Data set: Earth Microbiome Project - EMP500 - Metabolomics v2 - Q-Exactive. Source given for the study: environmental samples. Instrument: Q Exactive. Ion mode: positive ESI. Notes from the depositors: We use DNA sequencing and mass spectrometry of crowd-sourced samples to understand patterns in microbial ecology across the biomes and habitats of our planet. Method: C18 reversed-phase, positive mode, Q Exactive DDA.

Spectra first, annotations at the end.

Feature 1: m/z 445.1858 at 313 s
{"peak_list": [[181.0859,4,"C10H13O3+"],[189.0917,2],[192.0780,3],[195.0651,17,"C10H11O4+"],[218.0937,10,"C13H14O3+•"],[219.1014,4,"C13H15O3+"],[221.1174,2],[231.1016,6,"C14H15O3+"],[233.1171,12,"C14H17O3+"],[234.0887,9],[249.1120,9,"C14H17O4+"],[262.0836,14,"C14H14O5+•"],[277.1071,65,"C15H17O5+"],[341.1386,4,"C20H21O5+"],[353.1381,5,"C21H21O5+ (C3H8O3 lost)"],[355.1538,2],[366.1462,3],[368.1619,7],[369.1330,8,"C21H21O6+ (C3H8O2 lost)"],[384.1567,18,"C22H24O6+•"],[399.1803,100,"C23H27O6+ (CH2O2 lost)"],[445.1863,7,"C24H29O8+ precursor"]]}
Feature 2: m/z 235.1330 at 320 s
{"peak_list": [[57.0704,6,"C4H9+"],[67.0546,12,"C5H7+"],[69.0702,7,"C5H9+"],[81.0701,25,"C6H9+"],[93.0699,13,"C7H9+"],[95.0855,27,"C7H11+"],[105.0699,9,"C8H9+"],[107.0855,14,"C8H11+"],[109.1012,17,"C8H13+"],[119.0856,13,"C9H11+"],[121.1012,20],[123.1167,10],[133.1011,15],[135.1167,17],[147.1168,14],[149.1325,6,"C11H17+ (C3H2O3 lost)"],[161.1325,17,"C12H17+ (C2H2O3 lost)"],[175.1481,7],[189.0909,23,"C12H13O2+ (C2H6O lost)"],[204.1145,100,"C13H16O2+•"],[217.1952,35],[235.1329,64,"C14H19O3+ precursor"]]}
Feature 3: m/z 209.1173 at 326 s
{"peak_list": [[91.0542,3],[107.0491,3],[117.0697,4],[121.0648,14,"C8H9O+ (C4H8O2 lost)"],[135.0804,6,"C9H11O+ (C3H6O2 lost)"],[146.0726,4],[147.0440,4,"C9H7O2+ (C3H10O lost)"],[147.0805,5,"C10H11O+ (C2H6O2 lost)"],[149.0599,3],[149.0961,7,"C10H13O+ (C2H4O2 lost)"],[151.0754,11,"C9H11O2+ (C3H6O lost)"],[162.0676,14,"C10H10O2+•"],[163.0753,10,"C10H11O2+ (C2H6O lost)"],[165.0547,5,"C9H9O3+ (C3H8 lost)"],[166.0624,8],[168.0782,5],[177.0910,16,"C11H13O2+ (CH4O lost)"],[178.0988,44,"C11H14O2+•"],[179.0702,16,"C10H11O3+ (C2H6 lost)"],[181.0859,30,"C10H13O3+ (C2H4 lost)"],[194.0937,100,"C11H14O3+•"],[209.1172,44,"C12H17O3+ precursor"]]}
Feature 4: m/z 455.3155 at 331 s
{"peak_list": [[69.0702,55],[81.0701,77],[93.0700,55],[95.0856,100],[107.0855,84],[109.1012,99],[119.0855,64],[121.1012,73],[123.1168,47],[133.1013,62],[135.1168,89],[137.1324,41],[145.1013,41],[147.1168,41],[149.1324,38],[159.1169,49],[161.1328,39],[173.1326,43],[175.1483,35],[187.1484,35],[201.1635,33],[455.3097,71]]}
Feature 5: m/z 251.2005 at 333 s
{"peak_list": [[55.0547,14,"C4H7+"],[67.0546,58,"C5H7+"],[69.0702,14,"C5H9+"],[79.0544,15,"C6H7+"],[81.0701,77,"C6H9+"],[83.0857,13,"C6H11+"],[93.0699,22,"C7H9+"],[95.0856,100,"C7H11+"],[97.1013,12,"C7H13+"],[107.0855,21,"C8H11+"],[109.1012,76,"C8H13+"],[119.0856,10,"C9H11+"],[121.1011,24],[123.1168,25],[133.1011,15],[135.1168,16],[145.1011,10],[149.1326,8,"C11H17+"],[159.1169,11],[215.1797,15,"C16H23+ (2 H2O lost)"],[233.1900,27,"C16H25O+ (H2O lost)"],[251.2008,66,"C16H27O2+ precursor"]]}
Feature 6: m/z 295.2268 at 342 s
{"peak_list": [[55.0548,29,"C4H7+"],[67.0546,57,"C5H7+"],[69.0702,40,"C5H9+"],[71.0858,21,"C5H11+"],[79.0545,33,"C6H7+"],[81.0701,74,"C6H9+"],[83.0857,35,"C6H11+"],[93.0700,63,"C7H9+"],[95.0492,25,"C6H7O+"],[95.0856,56,"C7H11+"],[97.1012,21,"C7H13+"],[105.0699,30,"C8H9+"],[107.0856,40,"C8H11+"],[109.1012,37,"C8H13+"],[119.0856,27,"C9H11+"],[121.1012,36],[133.1011,27],[135.1168,28],[147.1169,29],[161.1325,20,"C12H17+"],[277.2164,100,"C18H29O2+ (H2O lost)"],[295.2267,78,"C18H31O3+ precursor"]]}
Feature 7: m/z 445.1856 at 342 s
{"peak_list": [[69.0702,26,"C5H9+"],[81.0700,21,"C6H9+"],[83.0857,18,"C6H11+"],[93.0698,13,"C7H9+"],[95.0856,29,"C7H11+"],[97.1011,13,"C7H13+"],[107.0857,14,"C8H11+"],[109.1012,22,"C8H13+"],[121.1013,14],[123.1167,10],[133.1013,13],[135.1168,12],[145.1015,10,"C11H13+"],[181.0860,16,"C10H13O3+"],[195.0651,100,"C10H11O4+"],[219.1027,11],[221.1171,18,"C13H17O3+"],[249.1122,37,"C14H17O4+"],[277.1070,46,"C15H17O5+"],[317.2480,37],[399.1804,17,"C23H27O6+ (CH2O2 lost)"],[427.3230,10]]}
Feature 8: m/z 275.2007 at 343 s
{"peak_list": [[57.0704,20,"C4H9+"],[67.0547,18,"C5H7+"],[69.0702,35,"C5H9+"],[71.0858,18,"C5H11+"],[79.0545,16,"C6H7+"],[81.0701,100,"C6H9+"],[83.0857,29,"C6H11+"],[93.0699,52,"C7H9+"],[95.0855,67,"C7H11+"],[97.1013,15,"C7H13+"],[105.0699,25,"C8H9+"],[107.0855,79,"C8H11+"],[109.1012,48,"C8H13+"],[119.0855,19,"C9H11+"],[121.1012,52],[123.1169,25],[133.1012,23],[135.1168,41],[147.1168,19],[149.1326,72,"C11H17+"],[163.1482,25,"C12H19+"],[275.2008,92,"C18H27O2+ precursor"]]}
Feature 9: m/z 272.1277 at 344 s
{"peak_list": [[70.0655,3],[72.0811,2],[98.0600,9,"C5H8NO+"],[115.0542,5,"C9H7+"],[135.0440,33,"C8H7O2+"],[137.0835,2],[143.0492,6,"C10H7O+"],[171.0441,7,"C11H7O2+"],[173.0596,6,"C11H9O2+ (C5H9NO lost)"],[201.0545,100,"C12H9O3+ (C4H9N lost)"],[272.1281,69,"C16H18NO3+ precursor"]]}
Feature 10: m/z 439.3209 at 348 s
{"peak_list": [[69.0702,23,"C5H9+"],[81.0701,64,"C6H9+"],[93.0699,29,"C7H9+"],[95.0855,75,"C7H11+"],[105.0699,23,"C8H9+"],[107.0855,47,"C8H11+"],[109.1012,100,"C8H13+"],[119.0855,35,"C9H11+"],[121.1011,42],[123.1169,27],[133.1011,44],[135.1167,31],[137.1324,23,"C10H17+"],[145.1011,26,"C11H13+"],[147.1168,36],[159.1169,25,"C12H15+"],[161.1325,28,"C12H17+"],[173.1324,26,"C13H17+"],[187.1479,32,"C14H19+"],[189.1637,31,"C14H21+"],[421.3085,26],[439.3189,96,"C29H43O3+ precursor"]]}
Feature 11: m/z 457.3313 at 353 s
{"peak_list": [[55.0547,33,"C4H7+"],[69.0702,68,"C5H9+"],[81.0701,78,"C6H9+"],[83.0857,48,"C6H11+"],[93.0700,35,"C7H9+"],[95.0855,100,"C7H11+"],[97.1013,32,"C7H13+"],[105.0698,32,"C8H9+"],[107.0856,68,"C8H11+"],[109.1012,77,"C8H13+"],[119.0855,41,"C9H11+"],[121.1012,63],[123.1167,50],[133.1012,50],[135.1168,51],[137.1324,32,"C10H17+"],[145.1010,29,"C11H13+"],[147.1166,43],[159.1165,34,"C12H15+"],[161.1328,33,"C12H17+"],[175.1480,29,"C13H19+"],[439.3219,43,"C29H43O3+ (H2O lost)"]]}
Feature 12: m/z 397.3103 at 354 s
{"peak_list": [[67.0546,15,"C5H7+"],[69.0702,4],[81.0700,11,"C6H9+"],[93.0699,3],[95.0855,7,"C7H11+"],[107.0855,5,"C8H11+"],[109.1012,100,"C8H13+"],[119.0855,5,"C9H11+"],[121.1011,3],[133.1011,8],[145.1011,3],[147.1167,4],[161.1324,3],[191.1065,4,"C12H15O2+"],[203.1794,6,"C15H23+"],[245.2263,4,"C18H29+"],[253.1951,3],[271.1689,3],[285.1849,5,"C19H25O2+"],[361.2892,3],[379.2992,9,"C27H39O+ (H2O lost)"],[397.3099,55,"C27H41O2+ precursor"]]}
Feature 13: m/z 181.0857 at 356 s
{"peak_list": [[79.0544,1],[91.0542,3,"C7H7+ (C3H6O3 lost)"],[93.0699,1,"C7H9+ (C3H4O3 lost)"],[95.0492,1,"C6H7O+ (C4H6O2 lost)"],[107.0493,1,"C7H7O+ (C3H6O2 lost)"],[108.0570,1],[109.0649,1],[121.0648,1,"C8H9O+ (C2H4O2 lost)"],[121.1012,4],[123.0441,1,"C7H7O2+ (C3H6O lost)"],[123.0804,1],[135.0440,1],[135.1167,1],[136.0519,6,"C8H8O2+•"],[137.0597,5,"C8H9O2+ (C2H4O lost)"],[138.0675,3,"C8H10O2+•"],[148.0518,20,"C9H8O2+•"],[151.0391,2,"C8H7O3+ (C2H6 lost)"],[163.1117,1],[165.0548,2,"C9H9O3+ (CH4 lost)"],[166.0625,27,"C9H10O3+•"],[181.0859,100,"C10H13O3+ precursor"]]}
Feature 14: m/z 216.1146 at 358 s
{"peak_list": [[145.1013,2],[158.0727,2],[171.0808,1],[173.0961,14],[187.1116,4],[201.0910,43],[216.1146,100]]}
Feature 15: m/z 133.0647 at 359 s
{"peak_list": [[55.0184,6,"C3H3O+ (C6H6 lost)"],[65.0389,3],[77.0388,4,"C6H5+ (C3H4O lost)"],[79.0545,27,"C6H7+ (C3H2O lost)"],[91.0543,9,"C7H7+ (C2H2O lost)"],[95.0492,7,"C6H7O+ (C3H2 lost)"],[103.0543,21,"C8H7+ (CH2O lost)"],[105.0337,6,"C7H5O+ (C2H4 lost)"],[105.0700,100,"C8H9+ (CO lost)"],[111.0440,3],[118.0413,14,"C8H6O+•"],[133.0648,100,"C9H9O+ precursor"]]}
Feature 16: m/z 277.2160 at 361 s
{"peak_list": [[55.0548,13,"C4H7+"],[67.0546,30,"C5H7+"],[69.0702,19,"C5H9+"],[79.0545,57,"C6H7+"],[81.0701,42,"C6H9+"],[83.0857,12,"C6H11+"],[91.0543,13,"C7H7+"],[93.0700,100,"C7H9+"],[95.0856,38,"C7H11+"],[105.0699,16,"C8H9+"],[107.0856,67,"C8H11+"],[109.1012,22,"C8H13+"],[119.0856,18,"C9H11+"],[121.1012,67],[133.1011,18],[135.1168,75],[147.1169,18],[149.1326,38,"C11H17+"],[163.1482,11,"C12H19+"],[245.0933,17],[254.0988,17],[277.2164,93,"C18H29O2+ precursor"]]}
Feature 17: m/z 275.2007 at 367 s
{"peak_list": [[67.0546,8,"C5H7+"],[69.0702,9,"C5H9+"],[71.0859,9,"C5H11+"],[81.0700,20,"C6H9+"],[91.0542,10,"C7H7+"],[93.0699,14,"C7H9+"],[95.0855,17,"C7H11+"],[105.0699,14,"C8H9+"],[107.0491,9,"C7H7O+"],[107.0855,13,"C8H11+"],[109.1012,8,"C8H13+"],[119.0855,13,"C9H11+"],[121.1011,9],[133.1012,16],[145.1012,9,"C11H13+"],[147.1168,13],[149.1325,9,"C11H17+"],[159.1168,17,"C12H15+"],[163.1118,9,"C11H15O+"],[177.1273,10,"C12H17O+ (C6H10O lost)"],[257.1900,19,"C18H25O+ (H2O lost)"],[275.2006,100,"C18H27O2+ precursor"]]}
Feature 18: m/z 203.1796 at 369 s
{"peak_list": [[55.0547,2,"C4H7+"],[67.0546,4,"C5H7+"],[69.0703,4,"C5H9+"],[79.0544,2,"C6H7+"],[81.0701,13,"C6H9+"],[83.0856,2,"C6H11+"],[91.0543,4,"C7H7+"],[93.0700,9,"C7H9+"],[95.0856,32,"C7H11+"],[105.0700,15,"C8H9+ (C7H14 lost)"],[107.0856,19,"C8H11+ (C7H12 lost)"],[109.1012,25,"C8H13+ (C7H10 lost)"],[119.0856,15,"C9H11+ (C6H12 lost)"],[121.1012,15],[123.1168,5],[133.1012,22],[135.1168,3],[145.1012,2,"C11H13+ (C4H10 lost)"],[147.1169,40],[161.1326,13,"C12H17+ (C3H6 lost)"],[175.1482,6,"C13H19+ (C2H4 lost)"],[203.1795,100,"C15H23+ precursor"]]}
Feature 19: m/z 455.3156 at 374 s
{"peak_list": [[69.0703,34,"C5H9+"],[81.0701,57,"C6H9+"],[85.0650,22,"C5H9O+"],[93.0700,37,"C7H9+"],[95.0856,68,"C7H11+"],[107.0856,48,"C8H11+"],[109.1013,56,"C8H13+"],[119.0856,36,"C9H11+"],[121.1013,44],[123.1168,27],[127.0754,65],[133.1012,43],[135.1169,67],[145.1013,24,"C11H13+"],[147.1167,25],[157.1014,22,"C12H13+"],[159.1169,29,"C12H15+"],[161.1325,26,"C12H17+"],[169.1223,29],[175.1119,28,"C12H15O+"],[437.3427,22],[455.3105,100,"C29H43O4+ precursor"]]}
Feature 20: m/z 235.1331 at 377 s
{"peak_list": [[151.0754,3],[161.0961,6,"C11H13O+ (C3H6O2 lost)"],[167.0703,5,"C9H11O3+ (C5H8 lost)"],[173.0961,4],[179.0702,2],[188.0831,5],[189.0909,28,"C12H13O2+ (C2H6O lost)"],[203.1066,10,"C13H15O2+ (CH4O lost)"],[204.1145,100,"C13H16O2+•"],[205.0859,5,"C12H13O3+ (C2H6 lost)"],[205.1222,6,"C13H17O2+ (CH2O lost)"],[220.1094,8],[235.1329,58,"C14H19O3+ precursor"]]}

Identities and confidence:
1 (445.1858): Composition C24H29O8+; not identified further. Confidence 0.99.
2 (235.1330): Composition C14H19O3+; not identified further.
3 (209.1173): Composition C12H17O3+; not identified further. Confidence 1.00.
Chance of each structure: alpha-Asarone, CC=Cc1cc(OC)c(OC)cc1OC as [M+H]+ (0.06); Isoelemicin, CC=Cc1cc(OC)c(OC)c(OC)c1 as [M+H]+ (0.06); 1-(3,4,5-trimethoxyphenyl)propan-2-ol, COc1cc(CC(C)O)cc(OC)c1OC as [M+H-H2O]+ (in silico) (0.03); other (0.85)
4 (455.3155): No confident match or formula.
5 (251.2005): Composition C16H27O2+; not identified further. Likely class: Fatty Acyls.
6 (295.2268): Composition C18H31O3+; not identified further.
7 (445.1856): Tentative composition C24H29O8+. Confidence 0.90.
8 (275.2007): Composition C18H27O2+; not identified further.
9 (272.1277): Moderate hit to Piperyline, O=C(C=CC=Cc1ccc2c(c1)OCO2)N1CCCC1; C16H17NO3 as [M+H]+. The formula is firmer than the structure. Compound class: Organoheterocyclic compounds > Benzodioxoles.
10 (439.3209): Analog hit: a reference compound | CC(=CCCC(C)C1CCC2(C)C3=CCC4C(C)(C)C(=O)CCC4(C)C3CCC12C)C(=O)O | [M+H]+ | delta -16.0313 | -CH4. That gives C29H42O3 ([M+H]+). The link is tentative.
11 (457.3313): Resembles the [M+H]+ spectrum of Ergosterol peroxide (CC(C)C(C)C=CC(C)C1CCC2C1(C)CCC1C23C=CC2(CC(O)CCC12C)OO3, m/z 429.3363); the precursor differs by +CO. Likely C29H44O4, observed as [M+H]+. The link is tentative.
12 (397.3103): Composition C27H41O2+; not identified further. Likely class: Steroids and steroid derivatives.
13 (181.0857): Composition C10H13O3+; not identified further. Confidence 1.00.
Chance of each structure for C10H14O4 [M+H-H2O]+: 3,4,5-Trimethoxybenzyl alcohol, COc1cc(CO)cc(OC)c1OC (0.45); (2,3,4-trimethoxyphenyl)methanol, COc1ccc(CO)c(OC)c1OC (0.03); other (0.52)
14 (216.1146): Unknown.
15 (133.0647): Composition C9H9O+; not identified further.
16 (277.2160): Composition C18H29O2+; not identified further. Confidence 1.00.
17 (275.2007): Composition C18H27O2+; not identified further. Confidence 1.00.
18 (203.1796): Composition C15H23+; not identified further.
19 (455.3156): Level 3: related to the [M+H-H2O]+ ion of enoxolone, CC1(C(=O)O)CCC2(C)CCC3(C)C(=CC(=O)C4C5(C)CCC(O)C(C)(C)C5CCC43C)C2C1, with +O -CH2 (+1.9793 Da). Ion formula C29H43O4+. Treat the relationship as a lead only.
20 (235.1331): Composition C14H19O3+; not identified further.
